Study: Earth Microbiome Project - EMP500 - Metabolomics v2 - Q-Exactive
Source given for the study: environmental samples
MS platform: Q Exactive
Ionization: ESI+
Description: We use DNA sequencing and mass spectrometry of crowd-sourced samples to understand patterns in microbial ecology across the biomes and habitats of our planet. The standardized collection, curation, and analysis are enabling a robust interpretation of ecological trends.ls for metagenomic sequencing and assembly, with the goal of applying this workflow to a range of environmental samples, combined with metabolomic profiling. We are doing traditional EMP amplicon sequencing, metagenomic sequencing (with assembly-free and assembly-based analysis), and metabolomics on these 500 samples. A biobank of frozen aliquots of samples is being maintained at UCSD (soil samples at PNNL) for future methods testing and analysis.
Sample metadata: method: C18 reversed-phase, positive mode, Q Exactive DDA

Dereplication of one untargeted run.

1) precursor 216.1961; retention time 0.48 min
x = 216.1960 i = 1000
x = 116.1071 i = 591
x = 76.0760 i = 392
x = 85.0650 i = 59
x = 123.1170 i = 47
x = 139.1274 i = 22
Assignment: C12H26NO2+; most likely C12H25NO2 as [M+H]+. No structure assigned.
Peak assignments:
76.0760 C3H10NO+
85.0650 C5H9O+
116.1071 C6H14NO+
123.1170 C9H15+
216.1960 precursor
Structure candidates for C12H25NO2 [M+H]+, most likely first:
1-(2-hydroxypropyl)-2,2,6,6-tetramethylpiperidin-4-ol, CC(O)CN1C(C)(C)CC(O)CC1(C)C (0.30)
1-(3-hydroxypropyl)-2,2,6,6-tetramethylpiperidin-4-ol, CC1(C)CC(O)CC(C)(C)N1CCCO (in silico) (0.08)
1-(2-methoxyethyl)-2,2,6,6-tetramethylpiperidin-4-ol, COCCN1C(C)(C)CC(O)CC1(C)C (0.04)
other (0.58)

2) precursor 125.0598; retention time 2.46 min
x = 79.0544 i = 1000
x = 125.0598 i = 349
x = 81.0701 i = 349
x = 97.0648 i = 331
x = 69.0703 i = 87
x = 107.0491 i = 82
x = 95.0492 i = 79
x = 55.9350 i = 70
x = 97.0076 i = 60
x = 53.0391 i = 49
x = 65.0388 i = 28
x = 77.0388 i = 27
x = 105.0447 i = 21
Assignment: Composition C7H9O2+; not identified further.
Peak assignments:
53.0391 C4H5+
69.0703 C5H9+
79.0544 C6H7+
81.0701 C6H9+
95.0492 C6H7O+
97.0648 C6H9O+
107.0491 C7H7O+
125.0598 precursor

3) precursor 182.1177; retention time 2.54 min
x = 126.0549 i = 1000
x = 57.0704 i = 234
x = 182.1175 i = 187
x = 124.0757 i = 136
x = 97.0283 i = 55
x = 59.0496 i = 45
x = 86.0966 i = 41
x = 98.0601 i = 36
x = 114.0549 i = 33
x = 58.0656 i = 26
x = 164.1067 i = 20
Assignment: Composition C10H16NO2+; not identified further.
Peak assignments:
57.0704 C4H9+
59.0496 C3H7O+
86.0966 C5H12N+
97.0283 C5H5O2+
124.0757 C7H10NO+
126.0549 C6H8NO2+
182.1175 precursor

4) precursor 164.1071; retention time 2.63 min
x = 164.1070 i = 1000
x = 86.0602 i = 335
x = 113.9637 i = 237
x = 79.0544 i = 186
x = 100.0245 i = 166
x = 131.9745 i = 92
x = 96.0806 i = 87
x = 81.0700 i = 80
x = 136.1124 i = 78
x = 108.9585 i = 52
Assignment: Composition C10H14NO+; not identified further.
Peak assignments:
79.0544 C6H7+
81.0700 C6H9+
86.0602 C4H8NO+
96.0806 C6H10N+
136.1124 C9H14N+
164.1070 precursor

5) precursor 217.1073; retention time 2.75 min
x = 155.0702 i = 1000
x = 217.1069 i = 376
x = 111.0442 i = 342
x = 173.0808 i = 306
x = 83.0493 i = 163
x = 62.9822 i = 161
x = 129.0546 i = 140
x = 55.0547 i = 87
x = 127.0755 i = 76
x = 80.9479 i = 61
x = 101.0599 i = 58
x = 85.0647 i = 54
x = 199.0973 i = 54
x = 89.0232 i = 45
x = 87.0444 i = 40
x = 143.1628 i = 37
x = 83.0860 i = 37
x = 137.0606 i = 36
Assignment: Composition C10H17O5+; not identified further.
Peak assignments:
55.0547 C4H7+
83.0493 C5H7O+
85.0647 C5H9O+
89.0232 C3H5O3+
101.0599 C5H9O2+
111.0442 C6H7O2+
127.0755 C7H11O2+
129.0546 C6H9O3+
155.0702 C8H11O3+
173.0808 C8H13O4+
199.0973 C10H15O4+
217.1069 precursor

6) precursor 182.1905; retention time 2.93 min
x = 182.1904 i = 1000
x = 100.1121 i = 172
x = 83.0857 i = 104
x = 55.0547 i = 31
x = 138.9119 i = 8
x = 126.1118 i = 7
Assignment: Composition C12H24N+; not identified further.
Peak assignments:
55.0547 C4H7+
83.0857 C6H11+
100.1121 C6H14N+
182.1904 precursor

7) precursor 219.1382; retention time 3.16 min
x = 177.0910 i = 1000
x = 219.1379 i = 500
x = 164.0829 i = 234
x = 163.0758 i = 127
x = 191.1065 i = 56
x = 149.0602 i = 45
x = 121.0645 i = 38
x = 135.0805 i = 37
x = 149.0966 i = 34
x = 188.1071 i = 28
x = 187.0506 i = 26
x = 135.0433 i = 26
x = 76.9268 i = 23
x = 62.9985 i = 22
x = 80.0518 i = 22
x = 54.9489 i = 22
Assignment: Composition C14H19O2+; not identified further. Possibly formed in the source.
Peak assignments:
149.0602 C9H9O2+
163.0758 C10H11O2+
164.0829 C10H12O2+•
177.0910 C11H13O2+
191.1065 C12H15O2+
219.1379 precursor

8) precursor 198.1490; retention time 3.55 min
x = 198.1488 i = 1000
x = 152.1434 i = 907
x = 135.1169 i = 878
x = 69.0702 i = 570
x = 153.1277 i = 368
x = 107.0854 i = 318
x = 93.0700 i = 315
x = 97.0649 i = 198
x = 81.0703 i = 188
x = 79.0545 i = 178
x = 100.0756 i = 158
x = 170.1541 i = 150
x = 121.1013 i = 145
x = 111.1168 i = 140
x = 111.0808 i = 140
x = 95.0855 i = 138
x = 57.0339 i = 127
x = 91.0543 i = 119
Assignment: Composition C11H20NO2+; not identified further.
Peak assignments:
57.0339 C3H5O+
69.0702 C5H9+
79.0545 C6H7+
81.0703 C6H9+
91.0543 C7H7+
93.0700 C7H9+
95.0855 C7H11+
97.0649 C6H9O+
100.0756 C5H10NO+
107.0854 C8H11+
111.0808 C7H11O+
111.1168 C8H15+
121.1013 C9H13+
135.1169 C10H15+
152.1434 C10H18N+
153.1277 C10H17O+
170.1541 C10H20NO+
198.1488 precursor

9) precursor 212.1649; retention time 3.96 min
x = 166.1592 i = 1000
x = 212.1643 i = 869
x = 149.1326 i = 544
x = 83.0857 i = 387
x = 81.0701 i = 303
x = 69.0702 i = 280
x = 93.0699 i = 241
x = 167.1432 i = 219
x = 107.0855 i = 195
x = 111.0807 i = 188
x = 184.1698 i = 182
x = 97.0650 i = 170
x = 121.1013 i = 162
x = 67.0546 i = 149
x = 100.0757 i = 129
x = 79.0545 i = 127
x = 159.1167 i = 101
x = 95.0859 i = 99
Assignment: Composition C12H22NO2+; not identified further.
Peak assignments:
67.0546 C5H7+
69.0702 C5H9+
79.0545 C6H7+
81.0701 C6H9+
83.0857 C6H11+
93.0699 C7H9+
95.0859 C7H11+
97.0650 C6H9O+
100.0757 C5H10NO+
107.0855 C8H11+
111.0807 C7H11O+
121.1013 C9H13+
149.1326 C11H17+
159.1167 C12H15+
166.1592 C11H20N+
167.1432 C11H19O+
184.1698 C11H22NO+
212.1643 precursor
Structure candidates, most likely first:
azacyclotridecane-2,13-dione, O=C1CCCCCCCCCCC(=O)N1 as [M+H]+ (0.16)
12-amino-12-oxododecanoic acid, NC(=O)CCCCCCCCCCC(=O)O as [M+H-H2O]+ (in silico) (0.09)
other (0.75)

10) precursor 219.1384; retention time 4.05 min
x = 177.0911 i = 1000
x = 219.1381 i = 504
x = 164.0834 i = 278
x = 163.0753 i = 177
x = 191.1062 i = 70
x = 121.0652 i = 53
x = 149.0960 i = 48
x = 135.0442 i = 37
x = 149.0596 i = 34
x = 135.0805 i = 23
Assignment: Composition C14H19O2+; not identified further.
Peak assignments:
121.0652 C8H9O+
149.0960 C10H13O+
163.0753 C10H11O2+
164.0834 C10H12O2+•
177.0911 C11H13O2+
191.1062 C12H15O2+
219.1381 precursor
Structure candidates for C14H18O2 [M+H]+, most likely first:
2,2,7,7-tetramethyl-3,6-dihydrofuro[3,2-g][1]benzofuran, CC1(C)Cc2ccc3c(c2O1)OC(C)(C)C3 (0.06)
3,8-dimethyl-2,3,4,7,8,9-hexahydropyrano[2,3-g]chromene, CC1COc2cc3c(cc2C1)OCC(C)C3 (0.05)
2,2-dimethyl-7-(2-methylprop-2-enoxy)-3H-1-benzofuran, C=C(C)COc1cccc2c1OC(C)(C)C2 (0.04)
other (0.85)

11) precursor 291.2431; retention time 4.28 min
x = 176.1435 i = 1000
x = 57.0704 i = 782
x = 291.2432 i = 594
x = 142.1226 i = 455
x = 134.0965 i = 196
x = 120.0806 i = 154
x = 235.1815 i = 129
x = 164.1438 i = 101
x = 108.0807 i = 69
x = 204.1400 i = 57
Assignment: Ion formula probably C18H31N2O+.
Peak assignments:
57.0704 C4H9+
108.0807 C7H10N+
120.0806 C8H10N+
134.0965 C9H12N+
142.1226 C8H16NO+
164.1438 C11H18N+
176.1435 C12H18N+
235.1815 C14H23N2O+
291.2432 precursor

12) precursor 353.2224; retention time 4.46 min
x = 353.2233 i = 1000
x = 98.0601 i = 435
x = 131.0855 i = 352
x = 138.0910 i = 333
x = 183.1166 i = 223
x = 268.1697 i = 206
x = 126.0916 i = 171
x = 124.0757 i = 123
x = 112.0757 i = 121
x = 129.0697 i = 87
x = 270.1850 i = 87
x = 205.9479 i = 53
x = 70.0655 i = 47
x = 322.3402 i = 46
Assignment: Composition C22H29N2O2+; not identified further.
Peak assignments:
70.0655 C4H8N+
98.0601 C5H8NO+
112.0757 C6H10NO+
124.0757 C7H10NO+
126.0916 C7H12NO+
129.0697 C10H9+
131.0855 C10H11+
138.0910 C8H12NO+
183.1166 C14H15+
268.1697 C18H22NO+
270.1850 C18H24NO+
353.2233 precursor

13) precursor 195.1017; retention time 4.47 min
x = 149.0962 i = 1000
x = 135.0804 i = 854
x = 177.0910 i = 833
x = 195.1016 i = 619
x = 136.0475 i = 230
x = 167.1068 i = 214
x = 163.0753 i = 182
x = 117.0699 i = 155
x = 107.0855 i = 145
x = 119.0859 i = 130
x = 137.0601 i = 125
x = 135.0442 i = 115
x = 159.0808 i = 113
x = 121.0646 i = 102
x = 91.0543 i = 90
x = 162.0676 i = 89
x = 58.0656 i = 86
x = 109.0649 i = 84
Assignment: C11H15O3+; most likely C11H14O3 as [M+H]+. No structure assigned.
Peak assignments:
91.0543 C7H7+
107.0855 C8H11+
109.0649 C7H9O+
117.0699 C9H9+
119.0859 C9H11+
121.0646 C8H9O+
135.0442 C8H7O2+
135.0804 C9H11O+
137.0601 C8H9O2+
149.0962 C10H13O+
159.0808 C11H11O+
163.0753 C10H11O2+
167.1068 C10H15O2+
177.0910 C11H13O2+
195.1016 precursor

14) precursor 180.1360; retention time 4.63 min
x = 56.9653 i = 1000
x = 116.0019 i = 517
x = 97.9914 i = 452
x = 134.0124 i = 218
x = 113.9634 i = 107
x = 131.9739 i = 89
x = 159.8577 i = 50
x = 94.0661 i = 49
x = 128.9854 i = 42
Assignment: Unknown.

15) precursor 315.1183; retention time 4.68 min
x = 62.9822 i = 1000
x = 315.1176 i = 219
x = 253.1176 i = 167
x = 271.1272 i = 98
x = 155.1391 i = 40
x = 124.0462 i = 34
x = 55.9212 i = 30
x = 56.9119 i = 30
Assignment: No annotation.

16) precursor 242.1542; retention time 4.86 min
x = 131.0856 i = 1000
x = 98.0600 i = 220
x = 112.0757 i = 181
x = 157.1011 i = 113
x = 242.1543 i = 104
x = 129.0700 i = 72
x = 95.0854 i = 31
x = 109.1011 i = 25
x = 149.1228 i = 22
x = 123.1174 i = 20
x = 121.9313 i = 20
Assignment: Composition C16H20NO+; not identified further.
Peak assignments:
98.0600 C5H8NO+
112.0757 C6H10NO+
129.0700 C10H9+
131.0856 C10H11+
157.1011 C12H13+
242.1543 precursor

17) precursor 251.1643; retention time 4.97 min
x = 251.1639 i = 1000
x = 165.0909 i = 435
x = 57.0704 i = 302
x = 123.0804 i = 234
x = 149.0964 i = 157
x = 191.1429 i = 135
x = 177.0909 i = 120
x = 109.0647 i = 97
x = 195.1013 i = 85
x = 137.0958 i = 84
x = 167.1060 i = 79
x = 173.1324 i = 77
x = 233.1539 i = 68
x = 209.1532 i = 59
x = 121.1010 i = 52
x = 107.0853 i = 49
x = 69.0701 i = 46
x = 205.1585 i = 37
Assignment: Composition C15H23O3+; not identified further.
Peak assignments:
57.0704 C4H9+
69.0701 C5H9+
107.0853 C8H11+
109.0647 C7H9O+
121.1010 C9H13+
123.0804 C8H11O+
137.0958 C9H13O+
149.0964 C10H13O+
165.0909 C10H13O2+
167.1060 C10H15O2+
173.1324 C13H17+
177.0909 C11H13O2+
191.1429 C13H19O+
195.1013 C11H15O3+
205.1585 C14H21O+
209.1532 C13H21O2+
233.1539 C15H21O2+
251.1639 precursor

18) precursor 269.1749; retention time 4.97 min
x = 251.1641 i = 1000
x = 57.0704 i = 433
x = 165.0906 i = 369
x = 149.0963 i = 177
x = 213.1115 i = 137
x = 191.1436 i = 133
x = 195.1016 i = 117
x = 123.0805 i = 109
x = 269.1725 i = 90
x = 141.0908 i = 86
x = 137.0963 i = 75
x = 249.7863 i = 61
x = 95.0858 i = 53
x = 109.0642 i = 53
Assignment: C15H25O4+; most likely C15H24O4 as [M+H]+. No structure assigned.
Peak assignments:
57.0704 C4H9+
95.0858 C7H11+
109.0642 C7H9O+
123.0805 C8H11O+
137.0963 C9H13O+
141.0908 C8H13O2+
149.0963 C10H13O+
165.0906 C10H13O2+
191.1436 C13H19O+
195.1016 C11H15O3+
213.1115 C11H17O4+
251.1641 C15H23O3+
269.1725 precursor

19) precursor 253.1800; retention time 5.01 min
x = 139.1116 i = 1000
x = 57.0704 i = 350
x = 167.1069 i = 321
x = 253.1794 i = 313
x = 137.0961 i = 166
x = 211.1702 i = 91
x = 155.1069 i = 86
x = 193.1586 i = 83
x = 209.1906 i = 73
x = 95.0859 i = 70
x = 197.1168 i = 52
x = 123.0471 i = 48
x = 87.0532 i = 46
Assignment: Composition C15H25O3+; not identified further.
Peak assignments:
57.0704 C4H9+
95.0859 C7H11+
137.0961 C9H13O+
139.1116 C9H15O+
155.1069 C9H15O2+
167.1069 C10H15O2+
193.1586 C13H21O+
197.1168 C11H17O3+
209.1906 C14H25O+
211.1702 C13H23O2+
253.1794 precursor

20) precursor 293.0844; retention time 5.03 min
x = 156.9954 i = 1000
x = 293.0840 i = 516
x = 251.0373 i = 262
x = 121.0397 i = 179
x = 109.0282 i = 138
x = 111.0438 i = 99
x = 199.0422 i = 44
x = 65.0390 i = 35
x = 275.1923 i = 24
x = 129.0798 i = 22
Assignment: Best structure, with high confidence: 4-((4-Isopropoxyphenyl)sulfonyl)phenol, CC(C)Oc1ccc(S(=O)(=O)c2ccc(O)cc2)cc1 (C15H16O4S, [M+H]+). Class: Benzene and substituted derivatives.
Peak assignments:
109.0282 C6H5O2+
111.0438 C6H7O2+
156.9954 C6H5O3S+ (piece *S(=O)(=O)c1ccc(O)cc1)
199.0422 C9H11O3S+ (piece *S(=O)(=O)c1ccc(OC(C)C)cc1)
251.0373 C12H11O4S+
293.0840 precursor
Structure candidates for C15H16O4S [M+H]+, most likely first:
4-((4-Isopropoxyphenyl)sulfonyl)phenol, CC(C)Oc1ccc(S(=O)(=O)c2ccc(O)cc2)cc1 (0.91)
other (0.09)

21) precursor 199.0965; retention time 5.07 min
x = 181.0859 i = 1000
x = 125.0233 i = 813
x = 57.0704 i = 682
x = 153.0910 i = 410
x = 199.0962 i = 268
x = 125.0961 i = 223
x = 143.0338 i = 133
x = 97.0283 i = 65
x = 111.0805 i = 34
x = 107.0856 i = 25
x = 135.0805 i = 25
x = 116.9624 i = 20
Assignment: C10H15O4+; most likely C10H14O4 as [M+H]+. No structure assigned.
Peak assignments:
57.0704 C4H9+
97.0283 C5H5O2+
125.0233 C6H5O3+
125.0961 C8H13O+
143.0338 C6H7O4+
153.0910 C9H13O2+
181.0859 C10H13O3+
199.0962 precursor

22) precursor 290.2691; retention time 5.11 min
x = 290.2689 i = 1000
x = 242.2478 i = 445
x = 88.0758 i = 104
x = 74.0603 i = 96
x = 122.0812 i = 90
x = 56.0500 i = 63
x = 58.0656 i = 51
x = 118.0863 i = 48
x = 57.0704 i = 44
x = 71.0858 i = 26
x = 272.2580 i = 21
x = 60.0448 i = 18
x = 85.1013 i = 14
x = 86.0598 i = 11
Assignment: Composition C16H36NO3+; not identified further. Class: Organonitrogen compounds.
Peak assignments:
56.0500 C3H6N+
57.0704 C4H9+
58.0656 C3H8N+
71.0858 C5H11+
74.0603 C3H8NO+
88.0758 C4H10NO+
118.0863 C5H12NO2+
122.0812 C4H12NO3+
242.2478 C15H32NO+
272.2580 C16H34NO2+
290.2689 precursor

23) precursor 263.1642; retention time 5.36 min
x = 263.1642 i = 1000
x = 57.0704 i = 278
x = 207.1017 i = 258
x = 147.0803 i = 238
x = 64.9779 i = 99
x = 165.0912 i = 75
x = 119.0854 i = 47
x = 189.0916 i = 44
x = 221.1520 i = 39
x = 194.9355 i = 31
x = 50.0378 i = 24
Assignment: Composition C16H23O3+; not identified further.
Peak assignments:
57.0704 C4H9+
119.0854 C9H11+
147.0803 C10H11O+
165.0912 C10H13O2+
189.0916 C12H13O2+
207.1017 C12H15O3+
263.1642 precursor

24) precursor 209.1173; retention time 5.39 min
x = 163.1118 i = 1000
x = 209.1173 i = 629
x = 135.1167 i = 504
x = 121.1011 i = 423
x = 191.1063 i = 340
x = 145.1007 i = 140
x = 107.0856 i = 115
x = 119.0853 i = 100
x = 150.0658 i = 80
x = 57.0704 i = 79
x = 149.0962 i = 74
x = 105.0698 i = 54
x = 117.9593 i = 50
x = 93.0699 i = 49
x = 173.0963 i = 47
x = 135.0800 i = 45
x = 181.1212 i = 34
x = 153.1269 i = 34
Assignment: Composition C12H17O3+; not identified further.
Peak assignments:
57.0704 C4H9+
93.0699 C7H9+
105.0698 C8H9+
107.0856 C8H11+
119.0853 C9H11+
121.1011 C9H13+
135.0800 C9H11O+
135.1167 C10H15+
145.1007 C11H13+
149.0962 C10H13O+
163.1118 C11H15O+
173.0963 C12H13O+
191.1063 C12H15O2+
209.1173 precursor

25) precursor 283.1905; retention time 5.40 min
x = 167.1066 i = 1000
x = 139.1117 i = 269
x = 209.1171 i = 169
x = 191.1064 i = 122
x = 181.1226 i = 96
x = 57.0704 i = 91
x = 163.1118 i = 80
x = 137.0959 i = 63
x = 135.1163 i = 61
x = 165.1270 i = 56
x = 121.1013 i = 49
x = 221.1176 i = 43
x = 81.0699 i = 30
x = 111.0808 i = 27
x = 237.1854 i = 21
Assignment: C16H27O4+; most likely C16H26O4 as [M+H]+. No structure assigned.
Peak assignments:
57.0704 C4H9+
121.1013 C9H13+
135.1163 C10H15+
137.0959 C9H13O+
139.1117 C9H15O+
163.1118 C11H15O+
165.1270 C11H17O+
167.1066 C10H15O2+
181.1226 C11H17O2+
209.1171 C12H17O3+
221.1176 C13H17O3+

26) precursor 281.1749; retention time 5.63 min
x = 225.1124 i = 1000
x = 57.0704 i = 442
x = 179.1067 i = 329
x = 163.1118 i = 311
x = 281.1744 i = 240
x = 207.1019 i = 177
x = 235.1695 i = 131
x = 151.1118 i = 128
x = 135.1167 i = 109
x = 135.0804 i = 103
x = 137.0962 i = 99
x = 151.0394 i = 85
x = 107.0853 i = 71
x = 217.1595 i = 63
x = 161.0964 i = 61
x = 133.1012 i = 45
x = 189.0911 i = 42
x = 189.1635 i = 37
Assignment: Composition C16H25O4+; not identified further.
Peak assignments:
57.0704 C4H9+
107.0853 C8H11+
133.1012 C10H13+
135.0804 C9H11O+
135.1167 C10H15+
137.0962 C9H13O+
151.0394 C8H7O3+
151.1118 C10H15O+
161.0964 C11H13O+
163.1118 C11H15O+
179.1067 C11H15O2+
207.1019 C12H15O3+
217.1595 C15H21O+
225.1124 C12H17O4+
235.1695 C15H23O2+
281.1744 precursor

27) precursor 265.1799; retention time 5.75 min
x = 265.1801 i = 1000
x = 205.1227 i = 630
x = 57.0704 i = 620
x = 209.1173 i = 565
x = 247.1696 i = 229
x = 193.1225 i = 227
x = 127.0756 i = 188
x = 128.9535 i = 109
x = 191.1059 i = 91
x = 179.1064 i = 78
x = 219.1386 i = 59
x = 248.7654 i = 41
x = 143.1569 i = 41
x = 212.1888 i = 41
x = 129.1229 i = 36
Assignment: Composition C16H25O3+; not identified further.
Peak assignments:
57.0704 C4H9+
127.0756 C7H11O2+
179.1064 C11H15O2+
191.1059 C12H15O2+
193.1225 C12H17O2+
205.1227 C13H17O2+
209.1173 C12H17O3+
219.1386 C14H19O2+
247.1696 C16H23O2+
265.1801 precursor

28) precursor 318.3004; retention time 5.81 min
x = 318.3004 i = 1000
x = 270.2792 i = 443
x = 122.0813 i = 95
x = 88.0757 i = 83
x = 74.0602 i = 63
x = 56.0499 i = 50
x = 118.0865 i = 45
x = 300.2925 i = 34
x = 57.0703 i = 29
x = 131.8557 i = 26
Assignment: Composition C18H40NO3+; not identified further.
Peak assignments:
56.0499 C3H6N+
57.0703 C4H9+
74.0602 C3H8NO+
88.0757 C4H10NO+
118.0865 C5H12NO2+
122.0813 C4H12NO3+
270.2792 C17H36NO+
318.3004 precursor
Structure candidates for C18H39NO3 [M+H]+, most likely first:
N,N-bis(2-hydroxyethyl)tetradecan-1-amine oxide, CCCCCCCCCCCCCC[N+]([O-])(CCO)CCO (0.27)
other (0.73)

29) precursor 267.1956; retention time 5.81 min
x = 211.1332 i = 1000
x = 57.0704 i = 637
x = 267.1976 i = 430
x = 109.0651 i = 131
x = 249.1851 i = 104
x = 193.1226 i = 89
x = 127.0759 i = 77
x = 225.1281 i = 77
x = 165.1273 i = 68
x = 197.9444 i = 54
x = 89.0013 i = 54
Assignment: Composition C16H27O3+; not identified further.
Peak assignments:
57.0704 C4H9+
109.0651 C7H9O+
127.0759 C7H11O2+
165.1273 C11H17O+
193.1226 C12H17O2+
211.1332 C12H19O3+
249.1851 C16H25O2+
267.1976 precursor
